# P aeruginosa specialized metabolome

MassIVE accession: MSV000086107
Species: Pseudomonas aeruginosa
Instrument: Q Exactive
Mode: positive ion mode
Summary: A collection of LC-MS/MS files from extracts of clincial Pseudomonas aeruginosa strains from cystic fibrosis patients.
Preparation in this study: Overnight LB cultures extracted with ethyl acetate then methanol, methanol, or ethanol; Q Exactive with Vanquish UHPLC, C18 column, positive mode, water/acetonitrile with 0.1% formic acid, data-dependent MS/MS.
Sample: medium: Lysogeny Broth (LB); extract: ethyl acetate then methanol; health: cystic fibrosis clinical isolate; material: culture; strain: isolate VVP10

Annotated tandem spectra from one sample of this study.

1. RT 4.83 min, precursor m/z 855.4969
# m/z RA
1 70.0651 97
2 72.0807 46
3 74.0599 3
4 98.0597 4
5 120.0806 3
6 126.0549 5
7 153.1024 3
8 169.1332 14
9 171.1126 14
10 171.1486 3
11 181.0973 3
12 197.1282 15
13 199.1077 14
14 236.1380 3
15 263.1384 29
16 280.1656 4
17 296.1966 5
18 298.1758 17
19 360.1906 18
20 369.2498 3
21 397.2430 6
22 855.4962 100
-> Ion formula C43H67N8O10+; adduct and structure open. Confidence 0.92.
Annotated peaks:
  m/z 855.4962 C43H67N8O10+ precursor
  m/z 298.1758 C14H24N3O4+
  m/z 296.1966 C15H26N3O3+
  m/z 263.1384 C14H19N2O3+
  m/z 199.1077 C9H15N2O3+
  m/z 197.1282 C10H17N2O2+
  m/z 171.1126 C8H15N2O2+
  m/z 169.1332 C9H17N2O+
  m/z 126.0549 C6H8NO2+
  m/z 98.0597 C5H8NO+
  m/z 72.0807 C4H10N+
  m/z 70.0651 C4H8N+

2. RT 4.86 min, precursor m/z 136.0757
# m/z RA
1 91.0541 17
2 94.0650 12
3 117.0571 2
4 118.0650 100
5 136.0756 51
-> Ion formula C8H10NO+; adduct and structure open. Confidence 1.00.
Annotated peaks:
  m/z 136.0756 C8H10NO+ precursor
  m/z 118.0650 C8H8N+ loss of H2O
  m/z 94.0650 C6H8N+ loss of C2H2O
  m/z 91.0541 C7H7+ loss of CH3NO

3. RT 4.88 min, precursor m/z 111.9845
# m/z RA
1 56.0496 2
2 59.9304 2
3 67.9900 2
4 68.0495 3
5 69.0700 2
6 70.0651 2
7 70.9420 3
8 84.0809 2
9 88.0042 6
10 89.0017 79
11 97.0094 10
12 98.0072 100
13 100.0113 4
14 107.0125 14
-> Not annotated.

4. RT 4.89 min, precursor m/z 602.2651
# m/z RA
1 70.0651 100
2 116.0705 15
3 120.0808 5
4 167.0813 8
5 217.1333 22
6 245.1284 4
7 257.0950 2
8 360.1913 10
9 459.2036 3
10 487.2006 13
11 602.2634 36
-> C29H40N5O7S+; most likely C29H39N5O7S as [M+H]+. No structure assigned. Confidence 0.98.
Chance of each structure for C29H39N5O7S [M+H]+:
  CSCCC(NC(=O)C1CCC(=O)N1)C(=O)N1CCCC1C(=O)NC(Cc1ccccc1)C(=O)N1CCCC1C(=O)O (in silico) (0.21)
  other (0.79)
Annotated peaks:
  m/z 602.2634 C29H40N5O7S+ precursor
  m/z 487.2006 C24H31N4O5S+ loss of C5H9NO2
  m/z 217.1333 C13H17N2O+
  m/z 167.0813 C8H11N2O2+
  m/z 120.0808 C8H10N+
  m/z 116.0705 C5H10NO2+
  m/z 70.0651 C4H8N+

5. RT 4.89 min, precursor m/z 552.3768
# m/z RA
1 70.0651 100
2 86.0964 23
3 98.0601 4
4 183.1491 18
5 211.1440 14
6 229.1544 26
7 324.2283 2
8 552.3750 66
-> Ion formula C28H50N5O6+; adduct and structure open. Class: Carboxylic acids and derivatives. Confidence 1.00.
Annotated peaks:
  m/z 552.3750 C28H50N5O6+ precursor
  m/z 229.1544 C11H21N2O3+
  m/z 211.1440 C11H19N2O2+
  m/z 183.1491 C10H19N2O+
  m/z 98.0601 C5H8NO+
  m/z 86.0964 C5H12N+
  m/z 70.0651 C4H8N+

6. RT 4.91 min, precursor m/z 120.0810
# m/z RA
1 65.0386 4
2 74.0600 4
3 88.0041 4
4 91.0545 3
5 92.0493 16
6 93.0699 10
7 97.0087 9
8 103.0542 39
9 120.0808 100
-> Ion formula C8H10N+; adduct and structure open. Class: Organonitrogen compounds. Confidence 1.00.
Annotated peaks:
  m/z 120.0808 C8H10N+ precursor
  m/z 103.0542 C8H7+ loss of NH3
  m/z 93.0699 C7H9+ loss of HCN
  m/z 92.0493 C6H6N+ loss of C2H4
  m/z 91.0545 C7H7+ loss of CH3N
  m/z 65.0386 C5H5+ loss of C3H5N

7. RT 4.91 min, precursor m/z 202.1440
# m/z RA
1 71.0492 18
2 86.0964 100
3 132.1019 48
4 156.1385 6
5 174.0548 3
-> C10H20NO3+; most likely C10H19NO3 as [M+H]+. No structure assigned. Class: Carboxylic acids and derivatives. Confidence 1.00.
Annotated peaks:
  m/z 156.1385 C9H18NO+ loss of CH2O2
  m/z 132.1019 C6H14NO2+ loss of C4H6O
  m/z 86.0964 C5H12N+ loss of C5H8O3
  m/z 71.0492 C4H7O+ loss of C6H13NO2

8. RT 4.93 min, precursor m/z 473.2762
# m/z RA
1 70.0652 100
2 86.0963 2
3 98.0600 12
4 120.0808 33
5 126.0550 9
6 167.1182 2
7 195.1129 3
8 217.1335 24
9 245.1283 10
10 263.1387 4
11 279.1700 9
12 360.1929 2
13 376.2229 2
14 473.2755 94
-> C25H37N4O5+; most likely C25H36N4O5 as [M+H]+. No structure assigned. Class: Polypeptides. Confidence 1.00.
Chance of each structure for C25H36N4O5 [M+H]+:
  CC(C)CC(NC(=O)C(Cc1ccccc1)NC(=O)C1CCCN1C(=O)C1CCCN1)C(=O)O (in silico) (0.16)
  CCC(C)C(NC(=O)C(Cc1ccccc1)NC(=O)C1CCCN1C(=O)C1CCCN1)C(=O)O (in silico) (0.07)
  other (0.77)
Annotated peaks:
  m/z 473.2755 C25H37N4O5+ precursor
  m/z 279.1700 C15H23N2O3+ loss of C10H14N2O2
  m/z 245.1283 C14H17N2O2+
  m/z 217.1335 C13H17N2O+
  m/z 126.0550 C6H8NO2+
  m/z 120.0808 C8H10N+
  m/z 98.0600 C5H8NO+
  m/z 70.0652 C4H8N+

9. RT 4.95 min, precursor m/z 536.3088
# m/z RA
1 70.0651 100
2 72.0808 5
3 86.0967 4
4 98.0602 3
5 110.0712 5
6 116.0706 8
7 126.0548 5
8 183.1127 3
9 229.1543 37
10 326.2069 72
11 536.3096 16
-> C26H42N5O7+; most likely C26H41N5O7 as [M+H]+. No structure assigned. Class: Polypeptides. Confidence 0.99.
Chance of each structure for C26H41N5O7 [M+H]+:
  CC(C)CC(NC(=O)C1CCCN1C(=O)C1CCCN1C(=O)C(NC(=O)C1CCC(=O)N1)C(C)C)C(=O)O (in silico) (0.08)
  CCC(C)C(NC(=O)C1CCCN1C(=O)C1CCCN1C(=O)C(NC(=O)C1CCC(=O)N1)C(C)C)C(=O)O (in silico) (0.05)
  other (0.87)
Annotated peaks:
  m/z 536.3096 C26H42N5O7+ precursor
  m/z 326.2069 C16H28N3O4+
  m/z 229.1543 C11H21N2O3+
  m/z 126.0548 C6H8NO2+
  m/z 116.0706 C5H10NO2+
  m/z 110.0712 C5H8N3+
  m/z 86.0967 C5H12N+
  m/z 72.0808 C4H10N+
  m/z 70.0651 C4H8N+

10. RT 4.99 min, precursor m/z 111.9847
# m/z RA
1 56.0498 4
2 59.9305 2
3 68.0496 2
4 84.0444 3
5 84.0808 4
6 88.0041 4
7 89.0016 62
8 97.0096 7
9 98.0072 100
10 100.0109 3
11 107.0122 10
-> Not annotated.

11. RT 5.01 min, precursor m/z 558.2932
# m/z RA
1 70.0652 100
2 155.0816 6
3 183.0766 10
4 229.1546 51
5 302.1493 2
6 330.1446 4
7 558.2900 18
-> C28H40N5O7+; most likely C28H39N5O7 as [M+H]+. No structure assigned. Confidence 0.94.
Annotated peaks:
  m/z 558.2900 C28H40N5O7+ precursor
  m/z 330.1446 C17H20N3O4+
  m/z 229.1546 C11H21N2O3+
  m/z 183.0766 C8H11N2O3+
  m/z 155.0816 C7H11N2O2+
  m/z 70.0652 C4H8N+

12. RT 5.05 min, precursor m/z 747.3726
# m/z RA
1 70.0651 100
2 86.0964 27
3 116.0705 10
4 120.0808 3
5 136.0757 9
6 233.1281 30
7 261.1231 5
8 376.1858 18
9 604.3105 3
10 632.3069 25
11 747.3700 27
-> C39H51N6O9+; most likely C39H50N6O9 as [M+H]+. No structure assigned. Confidence 0.96.
Chance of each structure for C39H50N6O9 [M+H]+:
  CC(C)CC(NC(=O)C(Cc1ccccc1)NC(=O)C1CCC(=O)N1)C(=O)N1CCCC1C(=O)NC(Cc1ccc(O)cc1)C(=O)N1CCCC1C(=O)O (in silico) (0.10)
  other (0.90)
Annotated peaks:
  m/z 747.3700 C39H51N6O9+ precursor
  m/z 632.3069 C34H42N5O7+ loss of C5H9NO2
  m/z 376.1858 C19H26N3O5+
  m/z 261.1231 C14H17N2O3+
  m/z 233.1281 C13H17N2O2+
  m/z 136.0757 C8H10NO+
  m/z 116.0705 C5H10NO2+
  m/z 86.0964 C5H12N+
  m/z 70.0651 C4H8N+

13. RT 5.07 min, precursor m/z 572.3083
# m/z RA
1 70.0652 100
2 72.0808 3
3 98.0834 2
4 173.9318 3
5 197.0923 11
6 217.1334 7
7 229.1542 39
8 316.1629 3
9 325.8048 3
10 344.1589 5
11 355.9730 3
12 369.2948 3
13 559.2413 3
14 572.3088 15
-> C29H42N5O7+; most likely C29H41N5O7 as [M+H]+. No structure assigned. Confidence 0.93.
Annotated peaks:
  m/z 572.3088 C29H42N5O7+ precursor
  m/z 229.1542 C11H21N2O3+
  m/z 217.1334 C13H17N2O+
  m/z 197.0923 C9H13N2O3+
  m/z 70.0652 C4H8N+

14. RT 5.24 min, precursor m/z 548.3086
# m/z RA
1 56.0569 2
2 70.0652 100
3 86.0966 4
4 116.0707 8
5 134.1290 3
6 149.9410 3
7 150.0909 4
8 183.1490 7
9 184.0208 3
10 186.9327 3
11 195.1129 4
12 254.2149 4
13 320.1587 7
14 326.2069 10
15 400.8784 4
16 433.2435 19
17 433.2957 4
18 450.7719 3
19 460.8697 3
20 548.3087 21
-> C27H42N5O7+; most likely C27H41N5O7 as [M+H]+. No structure assigned. Class: Polypeptides. Confidence 0.96.
Annotated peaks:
  m/z 548.3087 C27H42N5O7+ precursor
  m/z 433.2435 C22H33N4O5+ loss of C5H9NO2
  m/z 326.2069 C16H28N3O4+
  m/z 195.1129 C10H15N2O2+
  m/z 183.1490 C10H19N2O+
  m/z 116.0707 C5H10NO2+
  m/z 86.0966 C5H12N+
  m/z 70.0652 C4H8N+

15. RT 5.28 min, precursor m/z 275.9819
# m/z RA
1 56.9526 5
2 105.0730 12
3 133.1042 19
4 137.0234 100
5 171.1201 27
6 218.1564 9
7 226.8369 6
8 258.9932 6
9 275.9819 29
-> Not annotated.

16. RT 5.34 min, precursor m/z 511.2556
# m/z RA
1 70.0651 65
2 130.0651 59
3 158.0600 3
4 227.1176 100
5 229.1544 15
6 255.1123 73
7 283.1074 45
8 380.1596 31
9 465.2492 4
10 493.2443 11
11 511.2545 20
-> C27H35N4O6+; most likely C27H34N4O6 as [M+H]+. No structure assigned. Confidence 0.95.
Annotated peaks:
  m/z 511.2545 C27H35N4O6+ precursor
  m/z 493.2443 C27H33N4O5+ loss of H2O
  m/z 380.1596 C21H22N3O4+ loss of C6H13NO2
  m/z 283.1074 C16H15N2O3+
  m/z 255.1123 C15H15N2O2+
  m/z 229.1544 C11H21N2O3+
  m/z 227.1176 C14H15N2O+
  m/z 130.0651 C9H8N+
  m/z 70.0651 C4H8N+

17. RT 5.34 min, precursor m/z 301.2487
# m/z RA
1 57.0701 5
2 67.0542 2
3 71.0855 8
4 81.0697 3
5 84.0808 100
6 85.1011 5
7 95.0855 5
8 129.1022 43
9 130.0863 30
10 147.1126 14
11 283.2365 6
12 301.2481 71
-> Neutral formula C16H32N2O3 ([M+H]+); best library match Lys-C10:0, SMILES CCCCCCCCCC(=O)NC(CCCCN)C(=O)O. Alternative with the same formula: C10:0 N-Acyl Lysine (CCCCCCCCCC(=O)NCCCCC(N)C(=O)O).
Annotated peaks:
  m/z 301.2481 C16H33N2O3+ precursor
  m/z 147.1126 C6H15N2O2+ loss of C10H18O
  m/z 130.0863 C6H12NO2+ loss of C10H21NO
  m/z 129.1022 C6H13N2O+ loss of C10H20O2
  m/z 95.0855 C7H11+
  m/z 85.1011 C6H13+
  m/z 84.0808 C5H10N+
  m/z 81.0697 C6H9+
  m/z 71.0855 C5H11+
  m/z 67.0542 C5H7+
  m/z 57.0701 C4H9+

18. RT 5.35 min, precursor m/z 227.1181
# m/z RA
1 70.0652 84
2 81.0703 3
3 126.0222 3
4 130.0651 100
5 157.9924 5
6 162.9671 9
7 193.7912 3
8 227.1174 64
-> Ion formula C14H15N2O+; adduct and structure open. Class: Indoles and derivatives. Confidence 0.99.
Annotated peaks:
  m/z 227.1174 C14H15N2O+ precursor
  m/z 130.0651 C9H8N+ loss of C5H7NO
  m/z 70.0652 C4H8N+ loss of C10H7NO

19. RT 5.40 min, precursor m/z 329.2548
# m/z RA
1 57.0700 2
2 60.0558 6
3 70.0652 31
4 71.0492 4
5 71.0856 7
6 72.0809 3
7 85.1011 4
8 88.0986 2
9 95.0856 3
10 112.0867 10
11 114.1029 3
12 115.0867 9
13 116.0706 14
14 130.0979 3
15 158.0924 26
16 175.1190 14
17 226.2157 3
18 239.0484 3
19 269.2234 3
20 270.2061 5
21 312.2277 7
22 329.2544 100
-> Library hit: C10:0 N-Acyl Arginine; C16H32N4O3; [M+H]+; N(C(=O)CCCCCCCCC)C(CCCN=C(N)N)C(=O)O.
Annotated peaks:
  m/z 329.2544 C16H33N4O3+ precursor
  m/z 312.2277 C16H30N3O3+ loss of NH3
  m/z 270.2061 C15H28NO3+ loss of CH5N3
  m/z 226.2157 C14H28NO+ loss of C2H5N3O2
  m/z 175.1190 C6H15N4O2+ loss of C10H18O
  m/z 158.0924 C6H12N3O2+ loss of C10H21NO
  m/z 130.0979 C5H12N3O+ loss of C11H21NO2
  m/z 116.0706 C5H10NO2+
  m/z 115.0867 C5H11N2O+
  m/z 114.1029 C5H12N3+
  m/z 112.0867 C5H10N3+
  m/z 95.0856 C7H11+
  m/z 85.1011 C6H13+
  m/z 72.0809 C4H10N+
  m/z 71.0856 C5H11+
  m/z 71.0492 C4H7O+
  m/z 70.0652 C4H8N+
  m/z 57.0700 C4H9+

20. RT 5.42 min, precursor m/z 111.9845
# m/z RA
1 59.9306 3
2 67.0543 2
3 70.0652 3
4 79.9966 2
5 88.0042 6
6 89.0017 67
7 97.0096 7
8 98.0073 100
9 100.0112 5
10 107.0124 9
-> No annotation.

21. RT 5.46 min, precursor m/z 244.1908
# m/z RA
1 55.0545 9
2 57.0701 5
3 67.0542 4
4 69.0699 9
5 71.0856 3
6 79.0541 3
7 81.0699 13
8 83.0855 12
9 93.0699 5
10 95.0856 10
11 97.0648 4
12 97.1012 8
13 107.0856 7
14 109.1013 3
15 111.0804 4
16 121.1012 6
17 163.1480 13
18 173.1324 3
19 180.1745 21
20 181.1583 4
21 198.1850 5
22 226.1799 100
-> C13H26NO3+; most likely C13H25NO3 as [M+H]+. No structure assigned. Class: Fatty Acyls. Confidence 0.99.
Chance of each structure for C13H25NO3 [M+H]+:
  13-amino-13-oxotridecanoic acid, NC(=O)CCCCCCCCCCCC(=O)O (in silico) (0.21)
  other (0.79)
Annotated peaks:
  m/z 226.1799 C13H24NO2+ loss of H2O
  m/z 198.1850 C12H24NO+ loss of CH2O2
  m/z 181.1583 C12H21O+ loss of CH5NO2
  m/z 180.1745 C12H22N+ loss of CH2O2 + H2O
  m/z 163.1480 C12H19+ loss of CH7NO3
  m/z 121.1012 C9H13+ loss of C4H13NO3
  m/z 111.0804 C7H11O+ loss of C6H15NO2
  m/z 107.0856 C8H11+ loss of C5H15NO3
  m/z 97.1012 C7H13+ loss of C6H13NO3
  m/z 95.0856 C7H11+ loss of C6H15NO3
  m/z 93.0699 C7H9+ loss of C6H17NO3
  m/z 83.0855 C6H11+ loss of C7H15NO3
  m/z 81.0699 C6H9+ loss of C7H17NO3
  m/z 69.0699 C5H9+ loss of C8H17NO3
  m/z 67.0542 C5H7+ loss of C8H19NO3
  m/z 57.0701 C4H9+ loss of C9H17NO3
  m/z 55.0545 C4H7+ loss of C9H19NO3

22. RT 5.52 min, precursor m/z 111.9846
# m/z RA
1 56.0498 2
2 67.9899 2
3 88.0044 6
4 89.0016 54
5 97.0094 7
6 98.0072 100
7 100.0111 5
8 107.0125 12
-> No confident match or formula.

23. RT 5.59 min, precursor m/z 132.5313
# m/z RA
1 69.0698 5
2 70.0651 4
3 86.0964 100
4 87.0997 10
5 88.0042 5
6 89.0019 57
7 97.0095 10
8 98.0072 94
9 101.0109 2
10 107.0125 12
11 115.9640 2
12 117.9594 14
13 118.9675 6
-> Unknown.

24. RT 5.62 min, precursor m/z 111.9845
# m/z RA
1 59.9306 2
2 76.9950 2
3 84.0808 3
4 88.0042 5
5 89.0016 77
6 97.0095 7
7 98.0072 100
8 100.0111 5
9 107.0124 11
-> No annotation.

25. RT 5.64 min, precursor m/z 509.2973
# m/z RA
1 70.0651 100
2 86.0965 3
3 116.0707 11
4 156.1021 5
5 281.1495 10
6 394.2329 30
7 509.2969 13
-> C25H41N4O7+; most likely C25H40N4O7 as [M+H]+. No structure assigned. Confidence 0.93.
Annotated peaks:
  m/z 509.2969 C25H41N4O7+ precursor
  m/z 394.2329 C20H32N3O5+ loss of C5H9NO2
  m/z 281.1495 C14H21N2O4+
  m/z 156.1021 C8H14NO2+
  m/z 116.0707 C5H10NO2+
  m/z 70.0651 C4H8N+
